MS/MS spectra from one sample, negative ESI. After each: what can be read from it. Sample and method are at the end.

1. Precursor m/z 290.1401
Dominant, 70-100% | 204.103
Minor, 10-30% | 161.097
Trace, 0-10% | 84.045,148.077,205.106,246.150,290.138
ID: C16H20NO4-; most likely C16H21NO4 as [M-H]-. No structure assigned. CE 27.5.
Peak assignments: 148.077 = C9H10NO- (loss of C7H10O3) | 161.097 = C11H13O- (loss of C5H7NO3) | 204.103 = C12H14NO2- (loss of C4H6O2) | 246.150 = C15H20NO2- (loss of CO2) | 290.138 = precursor

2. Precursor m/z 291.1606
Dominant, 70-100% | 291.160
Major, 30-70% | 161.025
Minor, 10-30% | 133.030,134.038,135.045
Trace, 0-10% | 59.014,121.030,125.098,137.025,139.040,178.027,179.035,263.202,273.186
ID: C17H23O4-; most likely C17H24O4 as [M-H]-. No structure assigned. Class: Cinnamic acids and derivatives. CE 27.5.
Peak assignments: 59.014 = C2H3O2- | 121.030 = C7H5O2- (loss of C10H18O2) | 133.030 = C8H5O2- (loss of C9H18O2) | 134.038 = C8H6O2-• | 135.045 = C8H7O2- (loss of C9H16O2) | 137.025 = C7H5O3- (loss of C10H18O) | 139.040 = C7H7O3- (loss of C10H16O) | 161.025 = C9H5O3- (loss of C8H18O) | 179.035 = C9H7O4- (loss of C8H16) | 291.160 = precursor
Structure candidates for C17H24O4 [M-H]-, most likely first: octyl (E)-3-(3,4-dihydroxyphenyl)prop-2-enoate, CCCCCCCCOC(=O)C=Cc1ccc(O)c(O)c1 (42%) | none of these (58%)

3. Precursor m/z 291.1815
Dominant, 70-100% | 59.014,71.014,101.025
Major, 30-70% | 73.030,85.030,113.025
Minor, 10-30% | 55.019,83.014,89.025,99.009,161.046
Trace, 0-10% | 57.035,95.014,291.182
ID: [M-H]- of Octyl beta-D-glucopyranoside (C14H28O6); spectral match. CCCCCCCCOC1OC(CO)C(O)C(O)C1O Regioisomers cannot be ruled out by MS2. Compound class: Fatty Acyls. CE 27.5.
Peak assignments: 59.014 = C2H3O2- | 71.014 = C3H3O2- | 73.030 = C3H5O2- | 83.014 = C4H3O2- | 85.030 = C4H5O2- | 101.025 = C4H5O3- (loss of C10H22O3) | 113.025 = C5H5O3- (loss of C9H22O3) | 291.182 = precursor

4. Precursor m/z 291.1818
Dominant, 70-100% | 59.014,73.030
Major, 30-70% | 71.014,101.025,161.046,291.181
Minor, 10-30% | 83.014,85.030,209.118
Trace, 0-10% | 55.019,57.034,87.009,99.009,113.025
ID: C14H28O6, [M-H]-: Octyl beta-D-glucopyranoside or an isomer (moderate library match). O1C(CO)C(O)C(O)C(O)C1OCCCCCCCC. Belongs to Fatty Acyls. CE 27.5.
Peak assignments: 59.014 = C2H3O2- | 71.014 = C3H3O2- | 73.030 = C3H5O2- | 85.030 = C4H5O2- | 99.009 = C4H3O3- (loss of C10H24O3) | 101.025 = C4H5O3- (loss of C10H22O3) | 113.025 = C5H5O3- (loss of C9H22O3) | 161.046 = C6H9O5- (loss of C8H18O) | 291.181 = precursor

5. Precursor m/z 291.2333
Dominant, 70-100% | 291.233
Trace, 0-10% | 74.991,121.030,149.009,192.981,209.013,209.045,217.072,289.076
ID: No confident match or formula. CE 27.5.

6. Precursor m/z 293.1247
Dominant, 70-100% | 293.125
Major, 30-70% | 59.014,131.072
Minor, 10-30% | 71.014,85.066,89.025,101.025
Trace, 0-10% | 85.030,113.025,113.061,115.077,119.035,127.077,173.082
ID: C12H21O8-; most likely C12H22O8 as [M-H]-. No structure assigned. CE 27.5.
Peak assignments: 59.014 = C2H3O2- | 71.014 = C3H3O2- | 85.030 = C4H5O2- | 85.066 = C5H9O- | 89.025 = C3H5O3- | 101.025 = C4H5O3- (loss of C8H16O5) | 113.025 = C5H5O3- (loss of C7H16O5) | 113.061 = C6H9O2- (loss of C6H12O6) | 119.035 = C4H7O4- (loss of C8H14O4) | 131.072 = C6H11O3- (loss of C6H10O5) | 293.125 = precursor

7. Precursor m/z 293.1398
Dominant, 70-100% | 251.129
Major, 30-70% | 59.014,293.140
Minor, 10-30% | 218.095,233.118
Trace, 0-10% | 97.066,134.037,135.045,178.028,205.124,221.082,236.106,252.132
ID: Ion formula C16H21O5-; adduct and structure open. CE 27.5.
Peak assignments: 59.014 = C2H3O2- | 218.095 = C13H14O3-• | 221.082 = C12H13O4- (loss of C4H8O) | 233.118 = C14H17O3- (loss of C2H4O2) | 251.129 = C14H19O4- (loss of C2H2O) | 293.140 = precursor

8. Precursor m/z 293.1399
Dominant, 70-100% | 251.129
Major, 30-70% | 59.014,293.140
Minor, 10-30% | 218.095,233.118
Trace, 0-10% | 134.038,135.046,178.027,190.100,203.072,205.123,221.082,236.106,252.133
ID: Ion formula C16H21O5-; adduct and structure open. CE 27.5.
Peak assignments: 59.014 = C2H3O2- | 218.095 = C13H14O3-• | 221.082 = C12H13O4- (loss of C4H8O) | 233.118 = C14H17O3- (loss of C2H4O2) | 251.129 = C14H19O4- (loss of C2H2O) | 293.140 = precursor

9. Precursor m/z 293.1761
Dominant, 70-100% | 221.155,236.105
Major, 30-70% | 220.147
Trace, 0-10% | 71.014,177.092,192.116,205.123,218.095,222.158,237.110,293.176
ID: Unassigned. CE 27.5.

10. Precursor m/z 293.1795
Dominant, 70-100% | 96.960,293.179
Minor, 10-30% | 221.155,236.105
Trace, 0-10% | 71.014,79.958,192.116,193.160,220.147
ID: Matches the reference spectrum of Myristyl sulfate. Formula C14H30O4S, ion [M-H]-, structure CCCCCCCCCCCCCCOS(=O)(=O)O. Branching and double-bond position are not determined by this spectrum. Class: Organic acids and derivatives > Organic sulfuric acids and derivatives. CE 27.5.
Peak assignments: 71.014 = C3H3O2- | 96.960 = HO4S- (loss of C14H28) | 221.155 = C14H21O2- (loss of H8O2S) | 293.179 = precursor

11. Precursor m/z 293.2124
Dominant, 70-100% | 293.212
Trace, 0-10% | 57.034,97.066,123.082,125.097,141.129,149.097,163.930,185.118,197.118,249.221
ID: Tentative: FA 18:3;O (C18H30O3, [M-H]-). Belongs to fatty acid. CE 27.5.
Peak assignments: 125.097 = C8H13O- (loss of C10H16O2) | 141.129 = C9H17O- (loss of C9H12O2) | 149.097 = C10H13O- (loss of C8H16O2) | 185.118 = C10H17O3- (loss of C8H12) | 197.118 = C11H17O3- (loss of C7H12) | 293.212 = precursor

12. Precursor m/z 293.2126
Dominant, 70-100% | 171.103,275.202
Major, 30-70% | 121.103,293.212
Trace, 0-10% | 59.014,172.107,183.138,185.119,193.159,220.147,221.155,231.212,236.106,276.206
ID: [M-H]- of FA 18:3;O, C18H30O3; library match, given at the level the spectrum supports. Compound class: fatty acid. CE 27.5.
Peak assignments: 59.014 = C2H3O2- | 121.103 = C9H13- (loss of C9H16O3) | 171.103 = C9H15O3- (loss of C9H14) | 185.119 = C10H17O3- (loss of C8H12) | 231.212 = C17H27- (loss of CH2O3) | 275.202 = C18H27O2- (loss of H2O) | 293.212 = precursor

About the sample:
Source given for the study: Leonurus japonicus
Acquired on: Q Exactive
Title: Reference metabolome of Leonurus japonicus, several tissues, redundant spectra removed
